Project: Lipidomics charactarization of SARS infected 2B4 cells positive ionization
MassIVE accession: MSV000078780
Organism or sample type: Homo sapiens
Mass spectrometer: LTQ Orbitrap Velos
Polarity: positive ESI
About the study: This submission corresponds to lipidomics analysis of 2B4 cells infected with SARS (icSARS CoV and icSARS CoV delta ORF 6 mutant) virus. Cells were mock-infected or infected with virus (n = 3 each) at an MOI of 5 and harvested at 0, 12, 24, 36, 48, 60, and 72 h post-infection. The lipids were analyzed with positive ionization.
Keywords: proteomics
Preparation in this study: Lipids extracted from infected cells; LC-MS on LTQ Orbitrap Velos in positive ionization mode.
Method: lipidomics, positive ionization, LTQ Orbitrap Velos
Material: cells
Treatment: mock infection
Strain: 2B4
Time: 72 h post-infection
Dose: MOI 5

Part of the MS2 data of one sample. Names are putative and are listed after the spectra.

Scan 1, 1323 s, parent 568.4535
104.0702 / 4 = C4H10NO2+
109.1008 / 2 = C8H13+
139.0747 / 2 = C8H11O2+
149.1318 / 2 = C11H17+
151.1474 / 2 = C11H19+
163.0746 / 1
167.1423 / 2 = C11H19O+
181.0853 / 2 = C10H13O3+
184.0723 / 1
195.1372 / 42 = C12H19O2+
225.1110 / 12 = C12H17O4+
281.1734 / 25 = C16H25O4+
298.3095 / 1
309.2048 / 2 = C18H29O4+
310.1994 / 2
324.2158 / 1
340.2101 / 1
354.2257 / 1
358.2205 / 20 = C18H32NO6+
386.2512 / 1
520.4338 / 3 = C32H58NO4+ (CH4O2 lost)
550.4447 / 4 = C33H60NO5+ (H2O lost)
568.4543 / 100 = C33H62NO6+ (precursor)
Scan 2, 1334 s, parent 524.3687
104.1065 / 52 = C5H14NO+
184.0724 / 100 = C5H15NO4P+
258.1087 / 3
270.2776 / 6 = C17H36NO+
341.3027 / 3
468.2409 / 6
506.3577 / 11 = C26H53NO6P+ (H2O lost)
524.3715 / 13 = C26H55NO7P+ (precursor)
Scan 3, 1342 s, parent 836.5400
91.0539 / 14 = C7H7+
93.0695 / 7 = C7H9+
95.0851 / 15 = C7H11+
97.1009 / 3
105.0689 / 8 = C8H9+
107.0851 / 5 = C8H11+
109.1006 / 8 = C8H13+
111.1155 / 3
117.0693 / 7 = C9H9+
119.0851 / 10 = C9H11+
120.9654 / 4
121.1004 / 3
123.1162 / 3
129.0688 / 5 = C10H9+
131.0844 / 8 = C10H11+
133.1004 / 5 = C10H13+
143.0845 / 3
145.1014 / 5 = C11H13+
155.0108 / 2
157.1019 / 2
159.1161 / 3
171.1163 / 3
184.0724 / 100 = C5H15NO4P+
185.0760 / 5
207.9968 / 12
341.3040 / 9 = C21H41O3+
398.2714 / 2
651.5279 / 5
Scan 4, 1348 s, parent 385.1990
91.0538 / 10 = C7H7+
93.0695 / 10 = C7H9+
95.0851 / 8 = C7H11+
105.0694 / 9 = C8H9+
107.0849 / 5 = C8H11+
117.0692 / 5 = C9H9+
119.0849 / 8 = C9H11+
121.1005 / 4 = C9H13+
131.0849 / 6 = C10H11+
133.1004 / 5 = C10H13+
135.0796 / 4
145.1003 / 5 = C11H13+
159.1163 / 3
161.0950 / 5 = C11H13O+
191.1422 / 9 = C13H19O+ (C10H10O4 lost)
221.1159 / 6 = C13H17O3+ (C10H12O2 lost)
221.1502 / 4
233.1499 / 14
269.1161 / 6 = C17H17O3+ (C6H12O2 lost)
287.1266 / 19 = C17H19O4+ (C6H10O lost)
303.2284 / 4
315.2278 / 5
325.1783 / 100 = C21H25O3+ (C2H4O2 lost)
329.1351 / 46
339.1949 / 4
343.1881 / 6 = C21H27O4+ (C2H2O lost)
367.1910 / 4
385.1976 / 47 = C23H29O5+ (precursor)
Scan 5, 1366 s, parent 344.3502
106.0859 / 2
270.2781 / 12 = C17H36NO+ (C4H10O lost)
288.2885 / 84 = C17H38NO2+ (C4H8 lost)
344.3508 / 100 = C21H46NO2+ (precursor)
Scan 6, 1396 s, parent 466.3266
155.0097 / 3
294.3142 / 100 = C20H40N+ (C3H9O6P lost)
312.3248 / 42 = C20H42NO+ (C3H7O5P lost)
392.2907 / 10 = C20H43NO4P+ (C3H6O2 lost)
448.3165 / 13 = C23H47NO5P+ (H2O lost)
466.3276 / 6 = C23H49NO6P+ (precursor)
Scan 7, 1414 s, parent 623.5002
91.0539 / 35 = C7H7+
93.0695 / 36 = C7H9+
95.0852 / 76 = C7H11+
97.1008 / 24 = C7H13+
105.0694 / 28 = C8H9+
107.0850 / 27 = C8H11+
109.1006 / 41 = C8H13+
111.1161 / 14 = C8H15+
117.0693 / 27 = C9H9+
119.0850 / 40 = C9H11+
121.1006 / 45 = C9H13+
123.1162 / 15 = C9H15+
129.0692 / 14 = C10H9+
131.0848 / 41 = C10H11+
133.1005 / 23 = C10H13+
135.1161 / 40 = C10H15+
145.1003 / 24 = C11H13+
147.1160 / 12 = C11H15+
149.1317 / 18 = C11H17+
157.1004 / 11 = C12H13+
159.1160 / 18 = C12H15+
201.1627 / 15 = C15H21+
247.2405 / 13 = C18H31+
265.2508 / 14 = C18H33O+
339.2876 / 100 = C21H39O3+
340.0031 / 52
341.0060 / 19
623.5006 / 34 = C41H67O4+ (precursor)
Scan 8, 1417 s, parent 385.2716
91.0540 / 63 = C7H7+
93.0697 / 77 = C7H9+
95.0853 / 49 = C7H11+
105.0696 / 55 = C8H9+
107.0852 / 44 = C8H11+
109.1008 / 18 = C8H13+
117.0695 / 39 = C9H9+
119.0852 / 64 = C9H11+
121.1008 / 33 = C9H13+
129.0694 / 17 = C10H9+
131.0851 / 56 = C10H11+
133.1008 / 44 = C10H13+
135.1164 / 13 = C10H15+
143.0850 / 19 = C11H11+
145.1006 / 37 = C11H13+
147.1163 / 25 = C11H15+
157.1007 / 15 = C12H13+
159.1163 / 25 = C12H15+
161.1317 / 14 = C12H17+
169.1005 / 9 = C13H13+
171.1161 / 16 = C13H15+
173.1319 / 14 = C13H17+
185.1320 / 11 = C14H17+
233.1501 / 24
303.2282 / 20
315.2280 / 97
341.2098 / 100 = C22H29O3+ (C3H8 lost)
367.2259 / 11
Scan 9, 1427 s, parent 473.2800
263.0460 / 2
305.0925 / 15 = C16H18O4P+ (C12H24 lost)
307.1082 / 3
319.1083 / 6 = C17H20O4P+ (C11H22 lost)
361.1549 / 71 = C20H26O4P+ (C8H16 lost)
363.1706 / 5 = C20H28O4P+ (C8H14 lost)
375.1703 / 3
417.2169 / 100 = C24H34O4P+ (C4H8 lost)
473.2796 / 8 = C28H42O4P+ (precursor)
Scan 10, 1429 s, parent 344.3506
106.0858 / 3
134.0805 / 2
270.2776 / 11 = C17H36NO+ (C4H10O lost)
283.2618 / 2
288.2881 / 85 = C17H38NO2+ (C4H8 lost)
298.2726 / 6
344.3500 / 100 = C21H46NO2+ (precursor)
Scan 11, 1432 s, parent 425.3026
95.0852 / 5 = C7H11+
109.1008 / 17 = C8H13+
111.0802 / 2
123.1163 / 3
125.0956 / 6 = C8H13O+
139.0748 / 14 = C8H11O2+
149.1319 / 13 = C11H17+
151.1475 / 14 = C11H19+
153.0901 / 3
159.0800 / 3
167.1425 / 12 = C11H19O+
195.1372 / 31 = C12H19O2+
215.1422 / 37 = C15H19O+
257.1164 / 10 = C16H17O3+ (C12H24 lost)
271.2047 / 20 = C19H27O+ (C9H14O2 lost)
285.1841 / 4
313.1786 / 57 = C20H25O3+ (C8H16 lost)
341.2449 / 4
351.2297 / 3
368.2292 / 5
369.2404 / 100 = C24H33O3+ (C4H8 lost)
407.2923 / 3
425.3016 / 39 = C28H41O3+ (precursor)
Scan 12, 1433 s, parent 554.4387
104.0701 / 13 = C4H10NO2+
109.1006 / 3
151.1472 / 2
195.1371 / 6 = C12H19O2+
211.0954 / 100 = C11H15O4+
267.1579 / 7 = C15H23O4+
270.2776 / 10 = C17H36NO+
295.1889 / 4
310.2004 / 2
326.1944 / 3
344.2049 / 9 = C17H30NO6+
506.4175 / 12 = C31H56NO4+ (CH4O2 lost)
554.4389 / 44 = C32H60NO6+ (precursor)

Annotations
1 (568.4535): Ion formula probably C33H62NO6+.
2 (524.3687): lysophosphatidylcholine; LPC 18:0; C26H54NO7P; [M+H]+.
3 (836.5400): Likely formula C46H78NO10P ([M+H]+, ion C46H79NO10P+).
4 (385.1990): The ion is C23H29O5+. Confidence 0.99.
5 (344.3502): The ion is C21H46NO2+. Confidence 0.97.
6 (466.3266): Likely formula C23H48NO6P ([M+H]+, ion C23H49NO6P+). Confidence 0.98.
7 (623.5002): Likely formula C41H68O5 ([M+H-H2O]+, ion C41H67O4+). Likely class: Glycerolipids.
8 (385.2716): The ion is C25H37O3+. Confidence 0.94.
9 (473.2800): Likely formula C28H41O4P ([M+H]+, ion C28H42O4P+).
Chance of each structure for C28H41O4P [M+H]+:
- CC(C)(C)c1cc2c(c(C(C)(C)C)c1)OP(=O)(O)Oc1c-2cc(C(C)(C)C)cc1C(C)(C)C: 49%
- CCCc1cc2c(c(C(C)(C)C)c1)OP(=O)(O)Oc1c(cc(CCC)cc1C(C)(C)C)CC2: 3%
- not listed: 48%
10 (344.3506): The ion is C21H46NO2+.
11 (425.3026): The ion is C28H41O3+. Confidence 0.93.
12 (554.4387): Ion formula probably C32H60NO6+.
